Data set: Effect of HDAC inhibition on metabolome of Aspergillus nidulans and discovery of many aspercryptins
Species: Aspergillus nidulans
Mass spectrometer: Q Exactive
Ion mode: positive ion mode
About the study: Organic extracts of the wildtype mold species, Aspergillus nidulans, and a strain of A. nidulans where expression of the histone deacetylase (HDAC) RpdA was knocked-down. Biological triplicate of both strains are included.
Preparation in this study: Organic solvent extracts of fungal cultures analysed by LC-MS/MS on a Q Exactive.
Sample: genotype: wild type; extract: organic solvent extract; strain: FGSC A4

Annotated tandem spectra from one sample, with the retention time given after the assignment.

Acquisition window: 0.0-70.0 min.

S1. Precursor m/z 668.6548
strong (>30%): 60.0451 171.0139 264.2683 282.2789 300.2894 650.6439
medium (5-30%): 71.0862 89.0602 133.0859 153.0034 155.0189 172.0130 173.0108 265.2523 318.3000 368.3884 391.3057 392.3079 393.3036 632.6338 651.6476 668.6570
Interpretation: C42H86NO4+; most likely C42H85NO4 as [M+H]+. No structure assigned. Estimated probability 1.00. Elutes at 59.0 min.
Assigned peaks: 668.6570 C42H86NO4+ precursor; 650.6439 C42H84NO3+ loss of H2O; 632.6338 C42H82NO2+ loss of 2 H2O; 368.3884 C24H50NO+; 318.3000 C18H40NO3+; 300.2894 C18H38NO2+; 282.2789 C18H36NO+; 265.2523 C18H33O+; 264.2683 C18H34N+; 71.0862 C5H11+; 60.0451 C2H6NO+

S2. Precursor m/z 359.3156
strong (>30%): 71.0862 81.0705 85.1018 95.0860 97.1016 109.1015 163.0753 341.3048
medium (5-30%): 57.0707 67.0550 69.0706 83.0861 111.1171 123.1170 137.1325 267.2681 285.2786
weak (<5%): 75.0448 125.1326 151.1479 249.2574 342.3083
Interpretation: [M+H]+ of MG 18:0, C21H42O4; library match, given at the level the spectrum supports. Elutes at 60.5 min.
Assigned peaks: 341.3048 C21H41O3+ loss of H2O; 285.2786 C18H37O2+ loss of C3H6O2; 267.2681 C18H35O+ loss of C3H8O3; 249.2574 C18H33+; 151.1479 C11H19+; 137.1325 C10H17+; 125.1326 C9H17+; 123.1170 C9H15+; 111.1171 C8H15+; 109.1015 C8H13+; 97.1016 C7H13+; 95.0860 C7H11+; 85.1018 C6H13+; 83.0861 C6H11+; 81.0705 C6H9+; 75.0448 C3H7O2+; 71.0862 C5H11+; 69.0706 C5H9+; 67.0550 C5H7+; 57.0707 C4H9+

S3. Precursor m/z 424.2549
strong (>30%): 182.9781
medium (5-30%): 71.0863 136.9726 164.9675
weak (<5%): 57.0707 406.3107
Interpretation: C20H42NO4S2+; most likely C20H38O4S2 as [M+NH4]+. No structure assigned. Estimated probability 0.91. Elutes at 61.6 min.
Assigned peaks: 182.9781 C4H7O4S2+; 164.9675 C4H5O3S2+; 136.9726 C3H5O2S2+; 71.0863 C5H11+
Structure candidates for C20H38O4S2 [M+NH4]+, most likely first: CCCCC(CC)COC(=O)CSSCC(=O)OCC(CC)CCCC 21%; CC(C)CCCCCOC(=O)CSSCC(=O)OCCCCCC(C)C 7%; octyl 2-[(2-octoxy-2-oxoethyl)disulfanyl]acetate, CCCCCCCCOC(=O)CSSCC(=O)OCCCCCCCC 4%; CCCCCC(CC)OC(=O)CSSCC(=O)OC(CC)CCCCC 4%; something else 64%

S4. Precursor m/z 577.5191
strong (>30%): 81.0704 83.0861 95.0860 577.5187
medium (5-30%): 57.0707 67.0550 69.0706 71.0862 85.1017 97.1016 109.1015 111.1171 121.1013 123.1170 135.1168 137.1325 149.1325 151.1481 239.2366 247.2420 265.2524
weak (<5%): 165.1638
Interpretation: Ion formula C37H69O4+; adduct and structure open. Likely class: Glycerolipids. Estimated probability 1.00. Elutes at 60.6 min.
Assigned peaks: 577.5187 C37H69O4+ precursor; 265.2524 C18H33O+; 247.2420 C18H31+; 239.2366 C16H31O+; 165.1638 C12H21+; 151.1481 C11H19+; 149.1325 C11H17+; 137.1325 C10H17+; 135.1168 C10H15+; 123.1170 C9H15+; 121.1013 C9H13+; 111.1171 C8H15+; 109.1015 C8H13+; 97.1016 C7H13+; 95.0860 C7H11+; 85.1017 C6H13+; 83.0861 C6H11+; 81.0704 C6H9+; 71.0862 C5H11+; 69.0706 C5H9+; 67.0550 C5H7+; 57.0707 C4H9+

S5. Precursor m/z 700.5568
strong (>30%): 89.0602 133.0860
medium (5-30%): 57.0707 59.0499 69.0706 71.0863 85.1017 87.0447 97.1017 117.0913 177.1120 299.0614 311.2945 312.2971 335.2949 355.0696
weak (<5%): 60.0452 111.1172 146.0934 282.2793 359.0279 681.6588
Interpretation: C36H78NO11+; most likely C36H74O11 as [M+NH4]+. No structure assigned. Estimated probability 0.94. Elutes at 61.6 min.
Assigned peaks: 335.2949 C22H39O2+; 311.2945 C20H39O2+; 282.2793 C18H36NO+; 177.1120 C8H17O4+; 133.0860 C6H13O3+; 117.0913 C6H13O2+; 111.1172 C8H15+; 97.1017 C7H13+; 89.0602 C4H9O2+; 87.0447 C4H7O2+; 85.1017 C6H13+; 71.0863 C5H11+; 69.0706 C5H9+; 59.0499 C3H7O+; 57.0707 C4H9+
Structure candidates for C36H74O11 [M+NH4]+, most likely first: CCCCCCCCCCCCCCCCOCCOCCOCCOCCOCCOCCOCCOCCOCCOCCO 51%; something else 49%

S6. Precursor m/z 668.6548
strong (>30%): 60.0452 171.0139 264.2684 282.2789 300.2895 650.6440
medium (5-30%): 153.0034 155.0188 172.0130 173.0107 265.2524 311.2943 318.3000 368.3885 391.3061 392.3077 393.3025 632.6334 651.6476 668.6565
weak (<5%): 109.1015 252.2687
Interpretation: C42H86NO4+; most likely C42H85NO4 as [M+H]+. No structure assigned. Estimated probability 0.92. Elutes at 59.9 min.
Assigned peaks: 668.6565 C42H86NO4+ precursor; 650.6440 C42H84NO3+ loss of H2O; 632.6334 C42H82NO2+ loss of 2 H2O; 368.3885 C24H50NO+; 318.3000 C18H40NO3+; 311.2943 C20H39O2+; 300.2895 C18H38NO2+; 282.2789 C18H36NO+; 265.2524 C18H33O+; 264.2684 C18H34N+; 252.2687 C17H34N+; 109.1015 C8H13+; 60.0452 C2H6NO+

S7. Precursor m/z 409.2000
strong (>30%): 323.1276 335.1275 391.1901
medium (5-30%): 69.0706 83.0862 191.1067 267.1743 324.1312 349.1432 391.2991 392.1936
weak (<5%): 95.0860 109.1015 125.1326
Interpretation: C25H29O5+; most likely C25H28O5 as [M+H]+. No structure assigned. Estimated probability 0.95. Elutes at 60.7 min.
Assigned peaks: 391.1901 C25H27O4+ loss of H2O; 349.1432 C22H21O4+ loss of C3H8O; 335.1275 C21H19O4+ loss of C4H10O; 323.1276 C20H19O4+ loss of C5H10O; 267.1743 C19H23O+; 191.1067 C12H15O2+; 83.0862 C6H11+; 69.0706 C5H9+
Structure candidates for C25H28O5 [M+H]+, most likely first: C=C(C)C1COc2c(C)cc3oc4c(CCC(C)C)ccc(O)c4c(=O)c3c2C1O (in silico) 7%; Emericellin, CC(C)=CCOc1c(C)cc2oc3c(CC=C(C)C)ccc(O)c3c(=O)c2c1CO 5%; something else 88%

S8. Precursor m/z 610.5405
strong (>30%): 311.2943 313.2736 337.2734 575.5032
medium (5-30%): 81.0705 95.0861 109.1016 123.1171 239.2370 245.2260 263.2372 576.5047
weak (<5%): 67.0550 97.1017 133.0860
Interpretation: [M+NH4]+ of DG 16:0_18:2, C37H68O5 (rule-based lipid annotation). Elutes at 62.8 min.
Assigned peaks: 575.5032 C37H67O4+ loss of H2O + NH3; 337.2734 C21H37O3+; 313.2736 C19H37O3+; 311.2943 C20H39O2+; 263.2372 C18H31O+; 239.2370 C16H31O+; 123.1171 C9H15+; 109.1016 C8H13+; 95.0861 C7H11+; 81.0705 C6H9+

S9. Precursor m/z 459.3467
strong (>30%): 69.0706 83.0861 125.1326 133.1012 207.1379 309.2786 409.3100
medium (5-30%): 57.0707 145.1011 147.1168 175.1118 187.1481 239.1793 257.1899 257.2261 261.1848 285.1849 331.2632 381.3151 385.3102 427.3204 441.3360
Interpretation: Ion formula C29H47O4+; adduct and structure open. Estimated probability 0.99. Elutes at 60.6 min.
Assigned peaks: 441.3360 C29H45O3+ loss of H2O; 427.3204 C28H43O3+ loss of CH4O; 409.3100 C28H41O2+ loss of CH6O2; 385.3102 C26H41O2+ loss of C3H6O2; 381.3151 C27H41O+ loss of C2H6O3; 331.2632 C22H35O2+; 309.2786 C20H37O2+; 285.1849 C19H25O2+; 261.1848 C17H25O2+; 257.1899 C18H25O+; 239.1793 C18H23+; 207.1379 C13H19O2+; 187.1481 C14H19+; 175.1118 C12H15O+; 147.1168 C11H15+; 145.1011 C11H13+; 133.1012 C10H13+; 125.1326 C9H17+; 83.0861 C6H11+; 69.0706 C5H9+; 57.0707 C4H9+

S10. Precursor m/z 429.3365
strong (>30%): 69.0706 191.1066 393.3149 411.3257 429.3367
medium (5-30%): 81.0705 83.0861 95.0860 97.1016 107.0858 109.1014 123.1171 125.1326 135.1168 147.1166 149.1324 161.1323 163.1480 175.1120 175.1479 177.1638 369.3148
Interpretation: Tentative: Ergosterol peroxide (C28H44O3, [M+H]+), CC(C)C(C)C=CC(C)C1CCC2C1(C)CCC1C23C=CC2(CC(O)CCC12C)OO3, or a close isomer. Elutes at 62.3 min.
Assigned peaks: 429.3367 C28H45O3+ precursor; 411.3257 C28H43O2+ loss of H2O; 393.3149 C28H41O+ loss of 2 H2O; 191.1066 C12H15O2+; 177.1638 C13H21+; 175.1479 C13H19+; 175.1120 C12H15O+; 163.1480 C12H19+; 161.1323 C12H17+; 149.1324 C11H17+; 147.1166 C11H15+; 135.1168 C10H15+; 123.1171 C9H15+; 109.1014 C8H13+; 107.0858 C8H11+; 97.1016 C7H13+; 95.0860 C7H11+; 83.0861 C6H11+; 81.0705 C6H9+; 69.0706 C5H9+

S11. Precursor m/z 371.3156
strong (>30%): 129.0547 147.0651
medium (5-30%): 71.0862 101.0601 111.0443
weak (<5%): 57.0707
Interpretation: [M+H]+, C22H42O4, CCCCC(CC)COC(=O)CCCCC(=O)OCC(CC)CCCC, Di(2-ethylhexyl) adipate [level 2]. Elutes at 62.7 min.
Assigned peaks: 147.0651 C6H11O4+; 129.0547 C6H9O3+; 111.0443 C6H7O2+; 101.0601 C5H9O2+; 71.0862 C5H11+; 57.0707 C4H9+ from *CCCC

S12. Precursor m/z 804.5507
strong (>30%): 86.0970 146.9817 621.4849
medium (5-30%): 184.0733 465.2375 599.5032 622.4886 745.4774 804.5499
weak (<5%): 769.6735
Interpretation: C44H80NNaO8P+; most likely C44H80NO8P as [M+Na]+. No structure assigned. Estimated probability 0.93. Elutes at 58.9 min.
Assigned peaks: 804.5499 C44H80NNaO8P+ precursor; 745.4774 C41H71NaO8P+ loss of C3H9N; 146.9817 C2H5NaO4P+; 86.0970 C5H12N+
